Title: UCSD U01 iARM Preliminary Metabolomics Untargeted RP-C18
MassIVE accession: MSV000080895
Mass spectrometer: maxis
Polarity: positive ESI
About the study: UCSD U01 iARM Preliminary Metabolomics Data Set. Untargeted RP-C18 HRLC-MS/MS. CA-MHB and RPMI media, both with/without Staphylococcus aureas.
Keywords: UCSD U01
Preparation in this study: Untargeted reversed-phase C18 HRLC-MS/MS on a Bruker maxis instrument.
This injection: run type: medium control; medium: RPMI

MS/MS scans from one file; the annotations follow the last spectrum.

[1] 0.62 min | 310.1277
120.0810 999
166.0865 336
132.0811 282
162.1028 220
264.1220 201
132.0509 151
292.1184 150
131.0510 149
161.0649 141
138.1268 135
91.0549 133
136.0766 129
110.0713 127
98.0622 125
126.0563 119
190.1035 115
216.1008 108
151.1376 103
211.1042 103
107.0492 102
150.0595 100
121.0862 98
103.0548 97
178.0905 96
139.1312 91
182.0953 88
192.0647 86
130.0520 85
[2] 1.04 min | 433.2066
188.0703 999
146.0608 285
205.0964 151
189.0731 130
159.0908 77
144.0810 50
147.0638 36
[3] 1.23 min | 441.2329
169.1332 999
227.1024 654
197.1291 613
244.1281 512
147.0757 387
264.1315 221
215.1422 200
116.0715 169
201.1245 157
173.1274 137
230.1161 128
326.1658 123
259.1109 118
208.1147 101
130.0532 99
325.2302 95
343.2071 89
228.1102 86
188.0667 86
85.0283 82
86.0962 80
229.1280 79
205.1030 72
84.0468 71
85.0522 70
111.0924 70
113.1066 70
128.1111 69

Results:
1 (310.1277): Tentative composition C15H20NO6+. Confidence 0.83.
Peaks: 292.1184 C15H18NO5+ loss of H2O | 264.1220 C14H18NO4+ loss of CH2O2 | 216.1008 C13H14NO2+ loss of C2H6O4 | 192.0647 C10H10NO3+ | 182.0953 C13H12N+ | 166.0865 C9H12NO2+ | 138.1268 C9H16N+ | 136.0766 C8H10NO+ | 132.0811 C9H10N+ | 131.0510 C9H7O+ | 130.0520 C5H8NO3+ | 126.0563 C6H8NO2+ | 120.0810 C8H10N+ | 107.0492 C7H7O+ | 103.0548 C8H7+ | 98.0622 C5H8NO+ | 91.0549 C7H7+
2 (433.2066): C21H29N4O6+; most likely C21H28N4O6 as [M+H]+. No structure assigned.
Peaks: 205.0964 C11H13N2O2+ | 188.0703 C11H10NO2+ | 159.0908 C10H11N2+ | 146.0608 C9H8NO+ | 144.0810 C10H10N+
3 (441.2329): C20H33N4O7+; most likely C20H32N4O7 as [M+H]+. No structure assigned.
Peaks: 244.1281 C10H18N3O4+ | 229.1280 C9H17N4O3+ | 228.1102 C7H18NO7+ | 227.1024 C10H15N2O4+ | 208.1147 C15H14N+ | 205.1030 C16H13+ | 201.1245 C9H17N2O3+ | 197.1291 C10H17N2O2+ | 188.0667 C6H10N3O4+ | 173.1274 C8H17N2O2+ | 169.1332 C9H17N2O+ | 147.0757 C5H11N2O3+ | 116.0715 C5H10NO2+ | 113.1066 C6H13N2+ | 111.0924 C6H11N2+ | 86.0962 C5H12N+ | 85.0283 C4H5O2+
Ranked candidates for C20H32N4O7 [M+H]+: CC(C)C(NC(=O)C1CCCN1)C(=O)NC(CCC(=O)O)C(=O)N1CCCC1C(=O)O (in silico) (14%) | other (86%)
